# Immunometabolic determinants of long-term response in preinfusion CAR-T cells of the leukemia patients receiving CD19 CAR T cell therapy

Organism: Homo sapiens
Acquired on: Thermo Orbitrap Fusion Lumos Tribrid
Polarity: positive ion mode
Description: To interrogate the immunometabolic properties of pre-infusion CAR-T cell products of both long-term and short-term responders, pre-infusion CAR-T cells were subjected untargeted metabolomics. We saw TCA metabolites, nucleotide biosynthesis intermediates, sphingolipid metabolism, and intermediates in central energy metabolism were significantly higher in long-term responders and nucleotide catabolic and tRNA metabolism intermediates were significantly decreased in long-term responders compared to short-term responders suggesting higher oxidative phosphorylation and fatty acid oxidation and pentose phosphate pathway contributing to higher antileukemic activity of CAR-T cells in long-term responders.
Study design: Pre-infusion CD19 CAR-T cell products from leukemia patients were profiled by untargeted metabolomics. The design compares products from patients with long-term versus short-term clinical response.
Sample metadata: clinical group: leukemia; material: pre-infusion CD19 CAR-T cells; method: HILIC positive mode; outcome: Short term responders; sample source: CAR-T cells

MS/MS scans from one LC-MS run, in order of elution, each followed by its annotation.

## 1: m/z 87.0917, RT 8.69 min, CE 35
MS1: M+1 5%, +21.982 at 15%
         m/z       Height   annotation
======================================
      87.092          100  precursor
      70.065            7 C4H8N+ (NH3 lost)
      59.060            5 C2H7N2+ (C2H4 lost)
      85.076            3
      61.019            2
      71.090            2
What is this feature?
Ion formula C4H11N2+; adduct and structure open. Estimated probability 1.00.
Chance of each structure for C4H10N2 [M+H]+: 1,3-dimethylaziridin-2-amine, CC1C(N)N1C 0.12; 1-ethenyl-1-ethylhydrazine, C=CN(N)CC 0.09; (3-methylaziridin-2-yl)methanamine, CC1NC1CN 0.04; other 0.75

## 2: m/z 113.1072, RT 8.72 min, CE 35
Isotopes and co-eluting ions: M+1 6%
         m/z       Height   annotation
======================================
     113.107          100  precursor
      84.081            4 C5H10N+ (CH3N lost)
      70.065            3 C4H8N+ (C2H5N lost)
      56.049            3 C3H6N+ (C3H7N lost)
      69.045            2
      58.065            1 C3H8N+ (C3H5N lost)
      84.068            1
      68.049            1
      95.061            1
Annotation?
Putatively 1,4-Diazabicyclo[2.2.2]octane (C6H12N2, [M+H]+): C1CN2CCN1CC2. Belongs to Diazinanes.

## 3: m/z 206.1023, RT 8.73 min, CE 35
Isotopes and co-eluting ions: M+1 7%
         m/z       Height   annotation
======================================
     110.060          100 C6H8NO+ (C2H8O4 lost)
     152.071           89 C8H10NO2+ (3 H2O lost)
     124.076           78 C7H10NO+ (CH6O4 lost)
     170.081           62 C8H12NO3+ (2 H2O lost)
     206.102           56  precursor
     188.092           52 C8H14NO4+ (H2O lost)
     142.035           42
      96.081           33    C6H10N+
      55.018           31     C3H3O+
     119.019           29
      82.065           27     C5H8N+
     128.070           21 C6H10NO2+ (C2H6O3 lost)
     111.044           21 C6H7O2+ (C2H9NO3 lost)
      97.065           17     C6H9O+
     125.060           17 C7H9O2+ (CH7NO3 lost)
     101.008           14
     153.055           12 C8H9O3+ (2 H2O + NH3 lost)
     142.086           12 C7H12NO2+ (CH2O2 + H2O lost)
      79.054           10      C6H7+
     107.049            7 C7H7O+ (CH9NO4 lost)
     124.024            7 C2H6NO5+ (C6H10 lost)
     171.066            6 C8H11O4+ (H2O + NH3 lost)
     144.080            5
     190.955            4
      83.919            4
      64.918            4
Best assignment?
Likely formula C8H15NO5 ([M+H]+, ion C8H16NO5+). Estimated probability 0.99.
Chance of each structure for C8H15NO5 [M+H]+: NC(CCC(=O)O)C(O)CCC(=O)O (in silico) 0.06; 3-amino-4-hydroxyoctanedioic acid, NC(CC(=O)O)C(O)CCCC(=O)O 0.03; NC(CCCC(=O)O)C(O)CC(=O)O (in silico) 0.03; other 0.88

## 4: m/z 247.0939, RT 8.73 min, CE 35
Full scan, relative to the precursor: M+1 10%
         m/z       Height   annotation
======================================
     136.062          100    C5H6N5+
     247.094           15  precursor
      72.081            2
     148.061            1
      84.044            1
Identity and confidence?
Ion formula C10H11N6O2+; adduct and structure open. Estimated probability 0.95.
Chance of each structure for C10H10N6O2 [M+H]+: Nc1ncnc2c1ncn2C1CCC(=O)NC1=O (in silico) 0.09; O=C1CCC(C(=O)Nc2ncnc3nc[nH]c23)N1 (in silico) 0.06; other 0.85

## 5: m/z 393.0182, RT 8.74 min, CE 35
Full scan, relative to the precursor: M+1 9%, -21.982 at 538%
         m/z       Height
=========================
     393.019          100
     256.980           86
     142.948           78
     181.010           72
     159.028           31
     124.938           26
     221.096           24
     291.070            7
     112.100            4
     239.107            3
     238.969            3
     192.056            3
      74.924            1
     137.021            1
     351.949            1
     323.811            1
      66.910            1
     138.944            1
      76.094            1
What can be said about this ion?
No annotation.

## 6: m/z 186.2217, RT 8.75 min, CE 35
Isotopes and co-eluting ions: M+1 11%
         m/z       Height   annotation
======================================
     186.222          100  precursor
     130.159           20 C8H20N+ (C4H8 lost)
      57.070            8      C4H9+
      74.096            5    C4H12N+
     128.144            1 C8H18N+ (C4H10 lost)
     113.031            1
     141.102            1
     126.055            1
     107.854            1
     130.125            1
      85.955            1
      60.080            1
What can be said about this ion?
Ion formula C12H28N+; adduct and structure open. Likely class: Organonitrogen compounds. Estimated probability 1.00.

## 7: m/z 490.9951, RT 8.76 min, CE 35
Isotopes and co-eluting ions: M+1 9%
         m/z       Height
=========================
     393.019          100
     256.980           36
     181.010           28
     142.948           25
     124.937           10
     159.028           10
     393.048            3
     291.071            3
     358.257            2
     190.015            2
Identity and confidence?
No annotation.

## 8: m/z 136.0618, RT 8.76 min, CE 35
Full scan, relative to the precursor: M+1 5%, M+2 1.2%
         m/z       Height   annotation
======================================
     136.062          100  precursor
     119.035           20 C5H3N4+ (NH3 lost)
      94.040            4 C4H4N3+ (CH2N2 lost)
      92.024            3 C4H2N3+ (CH4N2 lost)
     109.051            1 C4H5N4+ (HCN lost)
      67.029            1 C3H3N2+ (C2H3N3 lost)
What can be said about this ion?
C5H5N5, seen as [M+H]+. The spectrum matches Adenine, Nc1ncnc2[nH]cnc12 (MSI level 2). Class: Organoheterocyclic compounds / Imidazopyrimidines. May be an in-source fragment of 4.

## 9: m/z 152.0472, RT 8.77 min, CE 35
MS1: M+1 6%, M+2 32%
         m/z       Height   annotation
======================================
     152.048          100  precursor
      58.065           54 C3H8N+ (C3H3KO lost)
      59.073           53
     124.076           18
     106.065           11
     107.073            8
     134.060            6
      79.054            5 C6H7+ (H4KNO lost)
     108.081            4
     110.060            2
     134.096            2
     110.071            2
      91.054            2
      96.995            1
     107.060            1
     135.055            1
      82.065            1
     134.055            1
      54.997            1
     143.985            1
      62.002            1
Annotation?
Ion formula C6H11KNO+; adduct and structure open. Another ion of the same compound would help confirm this. Estimated probability 0.98.

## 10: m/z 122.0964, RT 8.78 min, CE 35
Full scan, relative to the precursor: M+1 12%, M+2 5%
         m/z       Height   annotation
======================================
     122.096          100  precursor
      79.054            7 C6H7+ (C2H5N lost)
     107.073            4    C7H9N+•
      81.070            2 C6H9+ (C2H3N lost)
     106.065            2 C7H8N+ (CH4 lost)
      53.039            2 C4H5+ (C4H7N lost)
      95.049            1
      81.045            1
      94.065            1 C6H8N+ (C2H4 lost)
     104.071            1
      56.049            1 C3H6N+ (C5H6 lost)
     120.081            1
     105.070            1 C8H9+ (NH3 lost)
      91.054            1 C7H7+ (CH5N lost)
      77.039            1 C6H5+ (C2H7N lost)
      57.034            1
What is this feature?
Ion formula C8H12N+; adduct and structure open. Likely class: Pyridines and derivatives. Estimated probability 1.00.

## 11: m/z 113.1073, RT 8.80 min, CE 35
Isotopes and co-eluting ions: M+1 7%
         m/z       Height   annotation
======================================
     113.107          100  precursor
      84.081            4 C5H10N+ (CH3N lost)
      56.049            3 C3H6N+ (C3H7N lost)
      70.065            3 C4H8N+ (C2H5N lost)
      69.045            2
      84.068            1
      58.065            1 C3H8N+ (C3H5N lost)
      85.076            1
      71.060            1
What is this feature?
[M+H]+ of 1,4-Diazabicyclo[2.2.2]octane (C6H12N2); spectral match. C1CN2CCN1CC2. Belongs to Organoheterocyclic compounds / Diazinanes.

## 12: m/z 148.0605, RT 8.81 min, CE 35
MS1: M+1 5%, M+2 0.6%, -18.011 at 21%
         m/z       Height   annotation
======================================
      84.044          100 C4H6NO+ (CH2O2 + H2O lost)
     102.055           20 C4H8NO2+ (CH2O2 lost)
     130.050           19 C5H8NO3+ (H2O lost)
      56.049           11 C3H6N+ (C2H4O4 lost)
     148.061            5  precursor
      85.028            2 C4H5O2+ (CH5NO2 lost)
What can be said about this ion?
C5H9NO4, seen as [M+H]+. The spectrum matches glutamic acid, NC(CCC(=O)O)C(=O)O (MSI level 2). Class: Organic acids and derivatives / Carboxylic acids and derivatives.

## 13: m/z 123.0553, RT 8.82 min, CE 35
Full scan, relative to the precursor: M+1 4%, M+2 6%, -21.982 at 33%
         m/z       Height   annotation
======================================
     123.055          100  precursor
      80.049           44 C5H6N+ (HNCO lost)
      96.044           18 C5H6NO+ (HCN lost)
      53.039            5 C4H5+ (C2H2N2O lost)
      78.034            4 C5H4N+ (CH3NO lost)
     106.073            4
      95.060            3
      67.054            3
      81.070            2
      79.054            2
      95.085            2
     111.055            2
     108.057            2
      95.049            2
     106.029            1 C6H4NO+ (NH3 lost)
      53.977            1
      87.878            1
Identity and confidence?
Putatively Nicotinamide (C6H6N2O, [M+H]+): NC(=O)c1cccnc1 The spectrum does not separate it from Isonicotinamide (NC(=O)c1ccncc1). Belongs to Organoheterocyclic compounds > Pyridines and derivatives.

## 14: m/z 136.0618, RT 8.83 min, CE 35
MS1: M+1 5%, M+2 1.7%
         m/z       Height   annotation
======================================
     136.062          100  precursor
     119.035           19 C5H3N4+ (NH3 lost)
      94.040            4 C4H4N3+ (CH2N2 lost)
      92.024            3 C4H2N3+ (CH4N2 lost)
      67.029            1 C3H3N2+ (C2H3N3 lost)
     109.051            1 C4H5N4+ (HCN lost)
Annotation?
[M+H]+, C5H5N5, Nc1ncnc2[nH]cnc12, Adenine [level 2] No standard was run, so an isomer is possible. (Organoheterocyclic compounds > Imidazopyrimidines)

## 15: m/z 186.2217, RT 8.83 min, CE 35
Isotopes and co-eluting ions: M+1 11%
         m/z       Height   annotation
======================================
     186.222          100  precursor
     130.159           20 C8H20N+ (C4H8 lost)
      57.070            7      C4H9+
      74.096            5    C4H12N+
     128.143            2 C8H18N+ (C4H10 lost)
      97.028            1
     167.205            1
Identity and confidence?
Ion formula C12H28N+; adduct and structure open. Likely class: Organonitrogen compounds. Estimated probability 1.00.

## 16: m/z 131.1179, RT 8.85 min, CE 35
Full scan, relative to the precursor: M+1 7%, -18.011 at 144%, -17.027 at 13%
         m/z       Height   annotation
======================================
     131.118          100  precursor
      88.076           15 C4H10NO+ (C2H5N lost)
      70.065            9 C4H8N+ (C2H7NO lost)
      84.081            4 C5H10N+ (CH5NO lost)
      56.049            4 C3H6N+ (C3H9NO lost)
      86.060            3
     129.102            3
     113.107            3 C6H13N2+ (H2O lost)
      87.092            2
      85.048            2
      84.068            2
      72.044            2
      58.065            1 C3H8N+ (C3H7NO lost)
      85.076            1
     113.071            1
      72.081            1
      84.044            1
      57.070            1
      98.084            1
      74.060            1
      68.049            1
Annotation?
C6H14N2O, [M+H]+: 1-Piperazineethanol or an isomer (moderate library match). OCCN1CCNCC1

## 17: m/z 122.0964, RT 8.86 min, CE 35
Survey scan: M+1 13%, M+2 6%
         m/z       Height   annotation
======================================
     122.096          100  precursor
      79.054            7 C6H7+ (C2H5N lost)
     107.073            4    C7H9N+•
     106.065            2 C7H8N+ (CH4 lost)
      81.070            2 C6H9+ (C2H3N lost)
      53.039            1 C4H5+ (C4H7N lost)
      95.049            1
      77.038            1 C6H5+ (C2H7N lost)
     120.081            1
      81.045            1
      93.057            1    C6H7N+•
     104.071            1
      57.034            1
Which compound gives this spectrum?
Likely formula C8H11N ([M+H]+, ion C8H12N+). Likely class: Pyridines and derivatives. Estimated probability 0.98.
Chance of each structure for C8H11N [M+H]+: 2,4,6-Trimethylpyridine, Cc1cc(C)nc(C)c1 0.41; 2,3,6-trimethylpyridine, Cc1ccc(C)c(C)n1 0.06; other 0.53

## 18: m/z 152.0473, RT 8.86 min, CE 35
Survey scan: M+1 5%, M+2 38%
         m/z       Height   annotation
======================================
     152.048          100  precursor
      58.065           57 C3H8N+ (C3H3KO lost)
      59.073           52
     124.076           18
     106.065            9
     107.073            8
     134.060            5
      79.054            4 C6H7+ (H4KNO lost)
     110.060            3
     108.081            3
      91.054            1
     134.096            1
     102.862            1
What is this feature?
Ion formula C6H11KNO+; adduct and structure open. Another ion of the same compound would help confirm this. Estimated probability 0.98.
